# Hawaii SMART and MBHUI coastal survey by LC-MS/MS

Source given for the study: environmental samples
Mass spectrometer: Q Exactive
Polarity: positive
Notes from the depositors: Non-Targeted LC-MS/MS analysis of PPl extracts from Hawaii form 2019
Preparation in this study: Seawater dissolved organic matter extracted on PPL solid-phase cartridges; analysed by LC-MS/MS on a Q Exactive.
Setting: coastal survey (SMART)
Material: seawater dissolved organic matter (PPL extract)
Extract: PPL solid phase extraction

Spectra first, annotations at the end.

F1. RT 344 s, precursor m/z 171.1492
83.0861/1460 <C6H11+ (loss of C3H8N2O)>;89.0715/8394 <C3H9N2O+ (loss of C6H10)>;100.1125/106;107.0859/100;125.0962/118;130.1227/105;171.1492/10000 <precursor>
F2. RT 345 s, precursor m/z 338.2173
97.0654/695 <C6H9O+>;103.0759/1230 <C5H11O2+>;115.0757/3059 <C6H11O2+>;131.0705/10000 <C6H11O3+>;191.1280/338;257.1190/304;303.1235/390;303.1592/316;321.1343/482;338.2125/836
F3. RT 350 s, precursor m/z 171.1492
83.0861/1519 <C6H11+ (loss of C3H8N2O)>;89.0715/8457 <C3H9N2O+ (loss of C6H10)>;100.1126/141;107.0860/117;111.0444/564;125.0963/174;130.1228/136;142.1464/118;153.0911/264;171.1492/10000 <precursor>
F4. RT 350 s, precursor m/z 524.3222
91.0548/248;93.0704/439 <C7H9+>;95.0862/253;110.0968/6528 <C7H12N+>;111.1001/453;128.1073/544 <C7H14NO+>;450.3212/682 <C26H44NO5+ (loss of C2H2O3)>;488.3015/732 <C28H42NO6+ (loss of 2 H2O)>;506.3122/4543 <C28H44NO7+ (loss of H2O)>;524.3224/10000 <precursor>
F5. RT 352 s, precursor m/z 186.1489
91.0548/2874 <C7H7+ (loss of C3H13NO2)>;93.0704/2615 <C7H9+ (loss of C3H11NO2)>;95.0861/8506 <C7H11+ (loss of C3H9NO2)>;109.1016/8481 <C8H13+ (loss of C2H7NO2)>;119.0858/5513 <C9H11+ (loss of CH9NO2)>;134.0966/2145;136.1122/1163 <C9H14N+ (loss of CH6O2)>;137.0962/9688 <C9H13O+ (loss of CH7NO)>;154.1227/3245 <C9H16NO+ (loss of CH4O)>;186.1490/10000 <precursor>
F6. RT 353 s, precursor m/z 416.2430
89.0603/516;98.0969/10000 <C6H12N+>;107.0496/2442 <C7H7O+>;136.1121/529 <C9H14N+>;148.1121/617 <C10H14N+>;193.0860/1075 <C11H13O3+>;287.1279/3359 <C17H19O4+>;381.1510/468;398.2308/1143;398.2699/2237
F7. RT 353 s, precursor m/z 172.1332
81.0705/588 <C6H9+ (loss of C3H9NO2)>;83.0861/514 <C6H11+ (loss of C3H7NO2)>;88.0399/397;89.0715/378;95.0861/722 <C7H11+ (loss of C2H7NO2)>;109.1016/10000 <C8H13+ (loss of CH5NO2)>;111.0808/424 <C7H11O+ (loss of C2H7NO)>;119.0858/797 <C9H11+ (loss of 2 H2O + NH3)>;137.0962/612 <C9H13O+ (loss of H2O + NH3)>;155.1067/1658 <C9H15O2+ (loss of NH3)>
F8. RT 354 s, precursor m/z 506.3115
81.0705/297;91.0547/282;93.0705/557 <C7H9+>;95.0498/241;110.0968/8208 <C7H12N+>;112.1127/266;180.1379/245;470.2904/348 <C28H40NO5+ (loss of 2 H2O)>;488.3018/1541 <C28H42NO6+ (loss of H2O)>;506.3123/10000 <precursor>
F9. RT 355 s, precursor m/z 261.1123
131.0493/1396 <C9H7O+>;136.0758/295;138.0914/763;159.0441/348;187.0389/305;189.0547/10000 <C11H9O3+ (loss of C4H8O)>;201.0546/347;201.0907/345;243.1013/1604 <C15H15O3+ (loss of H2O)>;261.1121/1203 <precursor>
F10. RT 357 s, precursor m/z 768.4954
81.0706/572 <C6H9+>;87.0447/1649 <C4H7O2+>;89.0603/10000 <C4H9O2+>;99.0811/1433 <C6H11O+>;113.0965/402 <C7H13O+>;131.0703/545 <C6H11O3+>;133.0861/7417 <C6H13O3+>;143.1070/575 <C8H15O2+>;177.1121/1351 <C8H17O4+>;231.1597/376
F11. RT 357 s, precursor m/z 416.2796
89.0603/365;98.0970/2351 <C6H12N+>;107.0496/435 <C7H7O+>;110.0973/141 <C7H12N+>;133.0863/222;136.1123/206 <C9H14N+>;193.0863/228 <C11H13O3+>;287.1281/720 <C17H19O4+>;398.2715/2041;416.2829/10000 <precursor>
F12. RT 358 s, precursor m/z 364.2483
81.0705/2185 <C6H9+>;93.0704/609 <C7H9+>;105.0704/554 <C8H9+>;110.0968/1154 <C7H12N+>;136.1122/519 <C9H14N+>;176.1436/616 <C12H18N+>;194.1541/2192 <C12H20NO+>;220.1697/2712 <C14H22NO+>;346.2382/753 <C21H32NO3+ (loss of H2O)>;364.2484/10000 <precursor>

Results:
F1 (171.1492): C9H19N2O+; most likely C9H18N2O as [M+H]+. No structure assigned.
Structure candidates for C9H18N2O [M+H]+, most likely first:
2-amino-N-cyclohexylpropanamide, CC(N)C(=O)NC1CCCCC1: 0.08
2-(methylamino)-N-(1-methylcyclopentyl)acetamide, CNCC(=O)NC1(C)CCCC1: 0.04
1-Cyclohexyl-3-ethylurea, CCNC(=O)NC1CCCCC1: 0.04
none of these: 0.84
F2 (338.2173): C15H32NO7+; most likely C15H28O7 as [M+NH4]+. No structure assigned.
F3 (171.1492): C9H19N2O+; most likely C9H18N2O as [M+H]+. No structure assigned.
Structure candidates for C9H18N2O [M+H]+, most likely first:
3-Cyclohexyl-1,1-dimethylurea, CN(C)C(=O)NC1CCCCC1: 0.10
none of these: 0.90
F4 (524.3222): Ion formula C28H46NO8+; adduct and structure open.
F5 (186.1489): Level 3: related to the [M+H]+ ion of gabapentin, NCC1(CC(=O)O)CCCCC1, with +CH2 (+14.0157 Da). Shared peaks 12, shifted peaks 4. Likely C10H19NO2, observed as [M+H]+. The formula is firmer than the structure.
F6 (416.2430): C24H34NO5+; most likely C24H33NO5 as [M+H]+. No structure assigned.
F7 (172.1332): C9H18NO2+; most likely C9H14O2 as [M+NH4]+. No structure assigned.
F8 (506.3115): Tentative composition C28H44NO7+.
F9 (261.1123): Ion formula C15H17O4+; adduct and structure open. Class: Coumarins and derivatives.
F10 (768.4954): C34H74NO17+; most likely C34H70O17 as [M+NH4]+. No structure assigned. Class: Organooxygen compounds.
Structure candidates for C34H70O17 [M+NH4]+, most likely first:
CCC(CO)(COCCOCCOCCOCCOCCOCCOCCO)COCCOCCOCCOCCOCCOCCOCCO (in silico): 0.07
CCC(COCCOCCOCCOCCO)(COCCOCCOCCOCCOCCO)COCCOCCOCCOCCOCCO (in silico): 0.04
none of these: 0.89
F11 (416.2796): Ion formula C25H38NO4+; adduct and structure open.
F12 (364.2483): Ion formula C21H34NO4+; adduct and structure open.
